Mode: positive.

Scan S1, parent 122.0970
# SMALL PEAKS (<8%)
41.0433,51.0254,53.0419,65.0406,66.0482,78.0354,80.0493 [C5H6N+],81.0703 [C6H9+],89.0408,92.0481,94.0689
# MID-SIZE PEAKS (8-33%)
77.0398 [C6H5+],79.0547 [C6H7+],107.0728 [C7H9N+•],120.0807
# BIG PEAKS (>33%)
106.0653 [C7H8N+],122.0963 [precursor]
What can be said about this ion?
Ion C8H12N+, likely [M+H]+ of C8H11N; structure open. Class: Pyridines and derivatives. Confidence 0.99. Observed at 571 s.
Chance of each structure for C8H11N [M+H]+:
2,4,6-Trimethylpyridine, Cc1cc(C)nc(C)c1: 0.28
2,3,6-trimethylpyridine, Cc1ccc(C)c(C)n1: 0.06
2,3,5-Trimethylpyridine, Cc1cnc(C)c(C)c1: 0.04
something else: 0.62

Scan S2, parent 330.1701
# MID-SIZE PEAKS (8-33%)
91.0550 [C7H7+],103.0554 [C8H7+],115.0551 [C9H7+],117.0731,131.0485,131.0889,145.0647 [C10H9O+],147.0798 [C10H11O+],159.0809 [C11H11O+],177.0930,189.0883,189.0985,330.1689 [precursor]
# BIG PEAKS (>33%)
105.0705,107.0500 [C7H7O+],121.0656 [C8H9O+],133.0653 [C9H9O+],163.0757 [C10H11O2+]
What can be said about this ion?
Formula C19H20O4, ion [M+NH4]+. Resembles 2,2`-{Methylenebis[(4,1-phenylene)oxymethylene]}bis(oxirane) (C1OC1COc1ccc(Cc2ccc(OCC3CO3)cc2)cc1) but not peak for peak; possibly an isomer. Observed at 573 s.

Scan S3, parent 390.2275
# SMALL PEAKS (<8%)
109.0660 [C7H9O+],111.0434 [C6H7O2+],161.0596 [C10H9O2+],207.1036 [C12H15O3+]
# MID-SIZE PEAKS (8-33%)
91.0549 [C7H7+],119.0861 [C9H11+],121.0659 [C8H9O+],135.0807 [C9H11O+],145.0652 [C10H9O+],155.0713 [C8H11O3+],173.0827 [C11H11NO+•],181.0865 [C10H13O3+],373.1861
# BIG PEAKS (>33%)
105.0705 [C8H9+],107.0498 [C7H7O+],133.0654 [C9H9O+],147.0815 [C10H11O+],163.0757 [C10H11O2+]
Best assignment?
Composition C22H32NO5+; not identified further. Confidence 0.99. Observed at 573 s.

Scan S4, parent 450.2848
# SMALL PEAKS (<8%)
145.0603,155.0718 [C8H11O3+]
# MID-SIZE PEAKS (8-33%)
60.0831,91.0563,105.0719,119.0866 [C9H11+],121.0674,149.0969 [C10H13O+],223.1359 [C16H17N+•],283.2665,373.1871,433.2602 [C25H37O6+]
# BIG PEAKS (>33%)
107.0496 [C7H7O+],133.0649 [C9H9O+],147.0816 [C10H11O+],165.0903 [C10H13O2+],181.0845,433.3401
What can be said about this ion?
Ion C25H40NO6+, likely [M+NH4]+ of C25H36O6; structure open. Class: Benzene and substituted derivatives. Confidence 0.97. Observed at 574 s.

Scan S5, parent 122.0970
# SMALL PEAKS (<8%)
41.0418,51.0252,65.0406,66.0478,67.0442,78.0356,80.0524,81.0685,92.0493 [C6H6N+],94.0658 [C6H8N+],103.0519
# MID-SIZE PEAKS (8-33%)
53.0411,107.0724 [C7H9N+•],120.0805
# BIG PEAKS (>33%)
77.0396 [C6H5+],79.0548 [C6H7+],106.0651 [C7H8N+],122.0953
Identity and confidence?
Ion C8H12N+, likely [M+H]+ of C8H11N; structure open. Class: Pyridines and derivatives. Confidence 0.99. Observed at 574 s.
Chance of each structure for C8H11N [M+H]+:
2,4,6-Trimethylpyridine, Cc1cc(C)nc(C)c1: 0.28
2,3,6-trimethylpyridine, Cc1ccc(C)c(C)n1: 0.06
2,3,5-Trimethylpyridine, Cc1cnc(C)c(C)c1: 0.04
something else: 0.62

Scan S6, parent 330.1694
# SMALL PEAKS (<8%)
237.0938
# MID-SIZE PEAKS (8-33%)
77.0405,79.0543 [C6H7+],91.0553 [C7H7+],115.0546 [C9H7+],121.0651 [C8H9O+],131.0511,131.0874,145.0647 [C10H9O+],147.0833,159.0811 [C11H11O+],177.0919,189.0912 [C12H13O2+],330.1698 [precursor]
# BIG PEAKS (>33%)
105.0710,107.0500 [C7H7O+],133.0654 [C9H9O+],163.0768 [C10H11O2+]
What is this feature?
C19H20O4, [M+NH4]+: 2,2`-{Methylenebis[(4,1-phenylene)oxymethylene]}bis(oxirane) or an isomer (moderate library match). c1cc(OCC2CO2)ccc1Cc1ccc(OCC2CO2)cc1. Observed at 575 s.

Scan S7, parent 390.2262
# SMALL PEAKS (<8%)
111.0461,155.0706 [C8H11O3+],159.0813 [C11H11O+],165.0879
# MID-SIZE PEAKS (8-33%)
91.0555 [C7H7+],105.0709 [C8H9+],119.0863 [C9H11+],121.0655 [C8H9O+],135.0804 [C9H11O+],145.0667,173.0809 [C8H13O4+],181.0852 [C10H13O3+],207.1029 [C12H15O3+],373.1856
# BIG PEAKS (>33%)
107.0495 [C7H7O+],133.0649 [C9H9O+],147.0804 [C10H11O+],163.0757 [C10H11O2+]
Identity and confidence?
Composition C22H32NO5+; not identified further. Confidence 0.99. Observed at 575 s.

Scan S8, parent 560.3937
# SMALL PEAKS (<8%)
81.0710 [C6H9+]
# MID-SIZE PEAKS (8-33%)
123.1175 [C9H15+],151.1121 [C10H15O+]
# BIG PEAKS (>33%)
375.2537 [C23H35O4+]
What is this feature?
[M+NH4]+ of TG 30:6, C33H50O6 (rule-based lipid annotation). Observed at 576 s.

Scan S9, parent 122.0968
# SMALL PEAKS (<8%)
41.0428,51.0252,53.0403,65.0384 [C5H5+],66.0450,78.0331 [C5H4N+],80.0491 [C5H6N+],81.0698 [C6H9+],91.0555 [C7H7+],92.0507 [C6H6N+],94.0635,105.0532
# MID-SIZE PEAKS (8-33%)
77.0391 [C6H5+],106.0645 [C7H8N+],107.0720 [C7H9N+•],120.0797
# BIG PEAKS (>33%)
79.0546 [C6H7+],122.0959 [precursor]
Best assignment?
Ion C8H12N+, likely [M+H]+ of C8H11N; structure open. Class: Pyridines and derivatives. Confidence 0.99. Observed at 577 s.
Chance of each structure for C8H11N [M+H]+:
2,4,6-Trimethylpyridine, Cc1cc(C)nc(C)c1: 0.28
2,3,6-trimethylpyridine, Cc1ccc(C)c(C)n1: 0.06
2,3,5-Trimethylpyridine, Cc1cnc(C)c(C)c1: 0.04
something else: 0.62

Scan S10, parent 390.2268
# SMALL PEAKS (<8%)
77.0408,111.0435 [C6H7O2+],131.0473,135.0815 [C9H11O+],155.0714 [C8H11O3+]
# MID-SIZE PEAKS (8-33%)
91.0559,105.0705 [C8H9+],119.0851 [C9H11+],121.0639 [C8H9O+],145.0674,147.0809 [C10H11O+],165.0894,173.0796,181.0846,373.1825
# BIG PEAKS (>33%)
107.0494 [C7H7O+],133.0653 [C9H9O+],163.0750 [C10H11O2+]
Which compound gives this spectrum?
Composition C22H32NO5+; not identified further. Confidence 0.99. Observed at 579 s.

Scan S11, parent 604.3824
# SMALL PEAKS (<8%)
107.0483 [C7H7O+],121.0648 [C8H9O+],133.0653 [C9H9O+],214.2522 [C14H32N+],247.2340,334.2361,346.2468,551.4486,586.5100
# MID-SIZE PEAKS (8-33%)
219.1363,569.4558,586.4509,586.5391,604.3771
# BIG PEAKS (>33%)
177.1287 [C12H17O+],207.1021 [C12H15O3+],263.1636 [C16H23O3+],475.2341 [C26H35O8+]
Which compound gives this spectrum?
Cc1cc(CCC(=O)OCCOCCOCCOC(=O)CCc2cc(C)c(O)c(C(C)(C)C)c2)cc(C(C)(C)C)c1O or a close isomer (C34H50O8, [M+NH4]+). Class: Benzene and substituted derivatives. Confidence 0.91. Observed at 580 s.
Chance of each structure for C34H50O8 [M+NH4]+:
Cc1cc(CCC(=O)OCCOCCOCCOC(=O)CCc2cc(C)c(O)c(C(C)(C)C)c2)cc(C(C)(C)C)c1O: 0.38
Cc1cc(O)c(C(C)(C)C)cc1CCC(=O)OCCOCCOCCOC(=O)CCc1cc(C(C)(C)C)c(O)cc1C: 0.05
something else: 0.57

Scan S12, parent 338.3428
# MID-SIZE PEAKS (8-33%)
111.0802 [C7H11O+]
# BIG PEAKS (>33%)
55.0565,57.0717,69.0714,71.0868 [C5H11+],81.0709 [C6H9+],83.0864 [C6H11+],93.0706 [C7H9+],95.0862 [C7H11+],97.1015 [C7H13+],107.0853 [C8H11+],109.1009 [C8H13+],121.1012 [C9H13+],135.1167 [C10H15+],149.1324 [C11H17+],303.3038 [C22H39+],321.3137 [C22H41O+],338.3389 [precursor]
What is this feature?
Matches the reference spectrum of FA 22:1 amide: C22H43NO, ion [M+H]+. The chain is known only by its carbons and double bonds. Belongs to fatty acid amide. Observed at 586 s.

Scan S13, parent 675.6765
# SMALL PEAKS (<8%)
83.0876,95.0872,97.1025 [C7H13+],109.1023,111.1182,135.1183 [C10H15+],149.1337 [C11H17+],163.1495,339.3460,675.6774 [precursor]
# MID-SIZE PEAKS (8-33%)
303.3064 [C22H39+]
# BIG PEAKS (>33%)
321.3163 [C22H41O+],338.3421 [C22H44NO+]
Identity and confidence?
Composition C44H87N2O2+; not identified further. Class: Fatty Acyls. Confidence 1.00. Observed at 586 s.

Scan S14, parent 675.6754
# SMALL PEAKS (<8%)
97.1028,135.1182,149.1338,312.3262 [C20H42NO+],675.6748 [precursor]
# MID-SIZE PEAKS (8-33%)
303.3058 [C22H39+],321.3160 [C22H41O+],339.3433
# BIG PEAKS (>33%)
338.3419 [C22H44NO+]
What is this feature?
Composition C44H87N2O2+; not identified further. Class: Fatty Acyls. Confidence 1.00. Observed at 588 s.

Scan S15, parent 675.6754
# SMALL PEAKS (<8%)
359.3093
# MID-SIZE PEAKS (8-33%)
303.3068 [C22H39+],321.3183 [C22H41O+]
# BIG PEAKS (>33%)
338.3413 [C22H44NO+]
Best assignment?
Composition C44H87N2O2+; not identified further. Confidence 0.98. Observed at 591 s.

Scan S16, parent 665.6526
# SMALL PEAKS (<8%)
100.1123 [C6H14N+],203.1390,355.3023 [C25H39O+],364.3580 [C24H46NO+],366.3769 [C24H48NO+],367.2550,597.4296,630.4957
# MID-SIZE PEAKS (8-33%)
381.3858 [C24H49N2O+],383.4009 [C24H51N2O+],384.3271,401.3573
# BIG PEAKS (>33%)
647.6455 [C42H83N2O2+],665.6512 [precursor]
Best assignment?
Ion C42H85N2O3+, likely [M+H]+ of C42H84N2O3; structure open. Class: Fatty Acyls. Confidence 0.97. Observed at 592 s.
Chance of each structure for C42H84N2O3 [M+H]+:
CCCCCCCCCCCCCCCCCC(=O)NCCCCCCNC(=O)CCCCCCCCCCC(O)CCCCCC (in silico): 0.16
CCCCCCCCCCCCCCCCCC(=O)NCCCCCCNC(=O)CC(O)CCCCCCCCCCCCCCC (in silico): 0.04
something else: 0.80

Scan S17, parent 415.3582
# MID-SIZE PEAKS (8-33%)
69.0715,81.0720,95.0865 [C7H11+],97.1014 [C7H13+],107.0879,109.1040,121.1028,159.1185 [C12H15+],161.1024,161.1334 [C12H17+],175.1119 [C12H15O+],175.1508,199.1468,339.3161,343.3105
# BIG PEAKS (>33%)
379.3398 [C28H43+],397.3467 [C28H45O+],415.3544 [precursor]
Which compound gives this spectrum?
Composition C28H47O2+; not identified further. Confidence 0.93. Observed at 594 s.
Chance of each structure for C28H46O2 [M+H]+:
CC(C)C(C)C(O)CC(C)C1CCC2C3=CC=C4CC(O)CCC4(C)C3CCC21C: 0.19
CC(C)C(C)CC(O)C(C)C1CCC2C3=CC=C4CC(O)CCC4(C)C3CCC21C: 0.17
5alpha-ergosta-7,22-diene-3beta,5-diol, CC(C)C(C)C=CC(C)C1CCC2C3=CCC4(O)CC(O)CCC4(C)C3CCC21C: 0.08
something else: 0.56

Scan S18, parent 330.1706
# MID-SIZE PEAKS (8-33%)
79.0570,91.0557 [C7H7+],103.0542 [C8H7+],115.0547 [C9H7+],131.0478,145.0663 [C10H9O+],147.0795,159.0822,171.0794,177.0897,235.0802,330.1690 [precursor]
# BIG PEAKS (>33%)
105.0706,107.0496 [C7H7O+],121.0661 [C8H9O+],133.0651 [C9H9O+],163.0768 [C10H11O2+],189.0911 [C12H13O2+]
Identity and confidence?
Formula C19H20O4, ion [M+NH4]+. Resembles 2,2`-{Methylenebis[(4,1-phenylene)oxymethylene]}bis(oxirane) (c1cc(OCC2CO2)ccc1Cc1ccc(OCC2CO2)cc1) but not peak for peak; possibly an isomer. Observed at 595 s.

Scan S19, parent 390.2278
# SMALL PEAKS (<8%)
111.0431 [C6H7O2+],117.0694 [C9H9+],155.0714 [C8H11O3+],165.0907 [C10H13O2+],207.1023 [C12H15O3+]
# MID-SIZE PEAKS (8-33%)
91.0551 [C7H7+],119.0881,121.0649 [C8H9O+],135.0805 [C9H11O+],145.0668,173.0823 [C8H13O4+],181.0871 [C10H13O3+],373.1845
# BIG PEAKS (>33%)
105.0703 [C8H9+],107.0497 [C7H7O+],133.0655 [C9H9O+],147.0809 [C10H11O+],163.0755 [C10H11O2+]
What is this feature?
Composition C22H32NO5+; not identified further. Confidence 0.99. Observed at 595 s.

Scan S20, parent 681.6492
# SMALL PEAKS (<8%)
100.1129 [C6H14N+]
# MID-SIZE PEAKS (8-33%)
364.3591 [C24H46NO+],663.6392 [C42H83N2O3+]
# BIG PEAKS (>33%)
381.3844 [C24H49N2O+],645.6293 [C42H81N2O2+],681.6510 [precursor]
Identity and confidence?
Composition C42H85N2O4+; not identified further. Class: Fatty Acyls. Confidence 0.98. Observed at 595 s.

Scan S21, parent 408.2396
# SMALL PEAKS (<8%)
57.0742,91.0536 [C7H7+],93.0756,121.0256,121.0707,131.0895,391.1972,391.2266
# MID-SIZE PEAKS (8-33%)
80.0502,105.0734,117.0739,147.0827,149.0227 [C8H5O3+],167.0363,223.1337 [C13H19O3+]
# BIG PEAKS (>33%)
107.0497 [C7H7O+],133.0657 [C9H9O+],181.0885 [C13H11N+•]
Annotation?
Composition C22H34NO6+; not identified further. Confidence 0.99. Observed at 595 s.

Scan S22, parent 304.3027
# SMALL PEAKS (<8%)
58.0663 [C3H8N+],69.0704 [C5H9+],111.1159 [C8H15+]
# MID-SIZE PEAKS (8-33%)
212.2314,212.2411
# BIG PEAKS (>33%)
91.0544 [C7H7+],304.2994 [precursor]
Which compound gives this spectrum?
Benzododecinium, CCCCCCCCCCCC[N+](C)(C)Cc1ccccc1 or a close isomer (C21H38N, [M]+). Class: Benzene and substituted derivatives. Confidence 0.93. Observed at 596 s.
Chance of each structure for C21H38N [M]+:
Benzododecinium, CCCCCCCCCCCC[N+](C)(C)Cc1ccccc1: 0.47
something else: 0.53

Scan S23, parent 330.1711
# MID-SIZE PEAKS (8-33%)
77.0404,79.0552 [C6H7+],91.0551 [C7H7+],103.0561,115.0550 [C9H7+],117.0727,131.0507,131.0908,145.0644 [C10H9O+],159.0824,177.0929,189.0902 [C12H13O2+],330.1685 [precursor]
# BIG PEAKS (>33%)
105.0711,107.0500 [C7H7O+],121.0653 [C8H9O+],133.0652 [C9H9O+],163.0750 [C10H11O2+]
Best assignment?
Tentative: 2,2`-{Methylenebis[(4,1-phenylene)oxymethylene]}bis(oxirane) (C19H20O4, [M+NH4]+), c1(Cc2ccc(OCC3CO3)cc2)ccc(OCC2CO2)cc1, or a close isomer. Observed at 597 s.

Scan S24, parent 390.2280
# SMALL PEAKS (<8%)
131.0484 [C9H7O+],135.0806 [C9H11O+],165.0943,207.1027 [C12H15O3+],223.1342 [C13H19O3+]
# MID-SIZE PEAKS (8-33%)
91.0546 [C7H7+],105.0701 [C8H9+],119.0857 [C9H11+],121.0648 [C8H9O+],145.0671,155.0692,173.0816 [C8H13O4+],181.0872 [C10H13O3+]
# BIG PEAKS (>33%)
107.0498 [C7H7O+],133.0653 [C9H9O+],147.0807 [C10H11O+],163.0759 [C10H11O2+],373.1851
What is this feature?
Composition C22H32NO5+; not identified further. Confidence 0.99. Observed at 597 s.

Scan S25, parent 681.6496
# SMALL PEAKS (<8%)
100.1134 [C6H14N+]
# MID-SIZE PEAKS (8-33%)
364.3581 [C24H46NO+],663.6381 [C42H83N2O3+]
# BIG PEAKS (>33%)
381.3840 [C24H49N2O+],645.6276 [C42H81N2O2+],681.6476 [precursor]
Best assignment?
Composition C42H85N2O4+; not identified further. Class: Fatty Acyls. Confidence 0.98. Observed at 597 s.

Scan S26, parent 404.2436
# SMALL PEAKS (<8%)
57.0360,99.0465,135.0795 [C9H11O+],263.1716,277.1190
# MID-SIZE PEAKS (8-33%)
91.0536 [C7H7+],119.0888,121.0674,145.0648 [C10H9O+],159.0790,189.0890,237.1449,239.0999
# BIG PEAKS (>33%)
105.0704 [C8H9+],107.0508,133.0661 [C9H9O+],147.0817 [C10H11O+],163.0759 [C10H11O2+]
Identity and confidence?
Composition C23H34NO5+; not identified further. Confidence 0.99. Observed at 597 s.
Chance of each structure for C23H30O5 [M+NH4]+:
CCCCOCC(O)COc1ccc(Cc2ccc(OCC3CO3)cc2)cc1 (in silico): 0.12
something else: 0.88

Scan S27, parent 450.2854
# SMALL PEAKS (<8%)
60.0848,91.0564,117.0692 [C9H9+]
# MID-SIZE PEAKS (8-33%)
105.0709 [C8H9+],107.0498 [C7H7O+],119.0841,121.0639 [C8H9O+],135.0804 [C9H11O+],145.0632,149.0201,165.0893,223.1295,349.1537,391.2103 [C22H31O6+],433.2492
# BIG PEAKS (>33%)
133.0653 [C9H9O+],147.0795,181.0865 [C10H13O3+]
Which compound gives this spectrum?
Ion C25H40NO6+, likely [M+NH4]+ of C25H36O6; structure open. Class: Benzene and substituted derivatives. Confidence 0.99. Observed at 597 s.

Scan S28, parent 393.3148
# SMALL PEAKS (<8%)
87.0434,105.0702,133.0668,149.0222,155.0860 [C12H11+],157.0660 [C11H9O+],158.0723,159.1165 [C12H15+],171.0773,302.1912,376.2706
# MID-SIZE PEAKS (8-33%)
376.2527
# BIG PEAKS (>33%)
173.0957 [C12H13O+]
Identity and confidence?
Composition C28H41O+; not identified further. Confidence 0.93. Observed at 598 s.
Chance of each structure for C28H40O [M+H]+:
ergosta-4,6,8,22-tetraen-3-one, CC(C)C(C)C=CC(C)C1CCC2C3=C(CCC21C)C1(C)CCC(=O)C=C1C=C3: 0.32
something else: 0.68

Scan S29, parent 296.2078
# SMALL PEAKS (<8%)
81.0705 [C6H9+],83.0829,93.0692 [C7H9+]
# MID-SIZE PEAKS (8-33%)
57.0726,101.0967 [C6H13O+],102.1277,145.1221 [C8H17O2+],195.1199
# BIG PEAKS (>33%)
45.0367,73.0293 [C3H5O2+],89.0598 [C4H9O2+],133.0850 [C6H13O3+],251.1828
What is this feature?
Ion C13H30NO6+, likely [M+NH4]+ of C13H26O6; structure open. Confidence 0.92. Observed at 601 s.
Chance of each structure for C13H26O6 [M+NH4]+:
CCCCOCCOCCOCCOCCOC=O (in silico): 0.22
something else: 0.78

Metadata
Source given for the study: unidentified soil organisms
Mass spectrometer: TripleTOF 5600
Sample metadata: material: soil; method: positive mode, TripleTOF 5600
Dataset: Nitrogen deposition soil samples
